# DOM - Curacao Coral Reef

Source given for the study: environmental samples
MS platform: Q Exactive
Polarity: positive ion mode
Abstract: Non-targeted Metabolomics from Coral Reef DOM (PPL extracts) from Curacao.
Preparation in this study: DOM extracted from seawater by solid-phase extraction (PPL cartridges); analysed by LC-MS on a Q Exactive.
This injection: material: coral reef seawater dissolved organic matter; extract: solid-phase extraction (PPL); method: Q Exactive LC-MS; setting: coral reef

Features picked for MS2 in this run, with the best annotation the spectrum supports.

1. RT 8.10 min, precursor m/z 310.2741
310.2736	999	C19H36NO2+ (precursor)
142.1588	282	C9H20N+
100.1119	156	C6H14N+
86.0964	147	C5H12N+
180.1380	31	C11H18NO+
254.2111	24	C15H28NO2+ (loss of C4H8)
236.2005	23	C15H26NO+ (loss of C4H10O)
166.1224	9
110.0598	8
Annotation: Ion formula C19H36NO2+; adduct and structure open.

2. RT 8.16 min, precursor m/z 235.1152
235.1149	999	C14H19OS+ (precursor)
161.0419	497	C10H9S+ (loss of C4H10O)
149.0419	328	C9H9S+ (loss of C5H10O)
175.0575	226	C11H11S+ (loss of C3H8O)
189.0731	93	C12H13S+ (loss of C2H6O)
217.1043	79	C14H17S+ (loss of H2O)
137.0419	57	C8H9S+ (loss of C6H10O)
184.1245	53	C14H16+•
147.0260	25	C9H7S+ (loss of C5H12O)
185.1324	24	C14H17+ (loss of H2OS)
176.0653	22
202.0810	20
218.1120	16
153.0369	14
217.0855	14
217.1227	13
143.0852	12
173.1325	12
Annotation: Ion formula C14H19OS+; adduct and structure open.

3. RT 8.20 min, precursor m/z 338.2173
159.0651	999	C7H11O4+
115.0389	259	C5H7O3+
99.0440	238	C5H7O2+
189.1483	67	C10H21O3+
101.0960	58	C6H13O+
149.0960	52	C10H13O+
89.0597	43	C4H9O2+
87.0441	29
209.1169	24
145.1221	23
Annotation: C15H32NO7+; most likely C15H28O7 as [M+NH4]+. No structure assigned.
Possible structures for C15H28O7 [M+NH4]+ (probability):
  CCCCOCCOCCOCCOC(=O)CCCC(=O)O (in silico) (0.07)
  CCCCOCCOCCOCCOC(=O)C(C)OC(C)=O (in silico) (0.04)
  something else (0.89)

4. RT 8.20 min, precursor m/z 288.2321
159.0804	999	C11H11O+
130.1590	917	C8H20N+
131.0854	190	C10H11+
288.2328	128	C19H30NO+ (precursor)
144.0568	110	C10H8O+•
141.0697	77	C11H9+
131.0490	45	C9H7O+
169.0758	45
91.0542	25
Annotation: Ion formula C19H30NO+; adduct and structure open.

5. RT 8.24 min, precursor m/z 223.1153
223.1148	999	C13H19OS+ (precursor)
163.0575	348	C10H11S+ (loss of C3H8O)
177.0732	191	C11H13S+ (loss of C2H6O)
149.0419	179	C9H9S+ (loss of C4H10O)
206.1122	90	C13H18S+•
135.0261	88	C8H7S+ (loss of C5H12O)
172.1246	64	C13H16+•
176.0651	46	C11H12S+•
167.0525	39	C9H11OS+ (loss of C4H8)
205.1043	37	C13H17S+ (loss of H2O)
153.0368	30	C8H9OS+ (loss of C5H10)
181.0683	25	C10H13OS+ (loss of C3H6)
148.0338	23
151.0577	21	C9H11S+ (loss of C4H8O)
162.0498	21
157.1010	18	C12H13+ (loss of CH6OS)
125.0419	17	C7H9S+ (loss of C6H10O)
165.0733	16	C10H13S+ (loss of C3H6O)
Annotation: Ion formula C13H19OS+; adduct and structure open.

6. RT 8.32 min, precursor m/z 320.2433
195.1227	999	C8H19O5+
89.0598	913	C4H9O2+
133.0859	421	C6H13O3+
177.1123	108	C8H17O4+
107.0703	76	C4H11O3+
151.0967	59	C6H15O4+
109.1013	46	C8H13+
81.0701	33
142.1590	27
Annotation: Tentative composition C16H34NO5+.

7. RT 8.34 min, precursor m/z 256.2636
256.2632	999	C16H34NO+ (precursor)
200.2007	102	C12H26NO+ (loss of C4H8)
144.1383	30	C8H18NO+
182.1903	29	C12H24N+ (loss of C4H10O)
130.1589	23	C8H20N+
128.1433	16	C8H18N+
109.1010	14	C8H13+
214.2168	8	C13H28NO+ (loss of C3H6)
89.0598	6
232.9290	6
126.1275	5	C8H16N+
Annotation: C16H34NO+; most likely C16H33NO as [M+H]+. No structure assigned.
Possible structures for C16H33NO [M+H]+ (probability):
  N,N-dibutyloctanamide, CCCCCCCC(=O)N(CCCC)CCCC (0.19)
  something else (0.81)

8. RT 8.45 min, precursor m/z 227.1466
227.1463	999	C13H23OS+ (precursor)
95.0855	107	C7H11+
177.1637	105	C13H21+ (loss of H2OS)
81.0700	66	C6H9+
121.1010	58	C9H13+
107.0854	38	C8H11+
109.1012	35	C8H13+
135.1166	33	C10H15+ (loss of C3H8OS)
90.9766	27
77.0057	27	C2H5OS+
93.0698	24	C7H9+
151.1481	20	C11H19+ (loss of C2H4OS)
83.0857	16	C6H11+
79.0543	15	C6H7+
91.0212	14	C3H7OS+
209.0977	12
175.1479	12	C13H19+ (loss of H4OS)
131.0527	10	C6H11OS+ (loss of C7H12)
Annotation: Ion formula C13H23OS+; adduct and structure open.
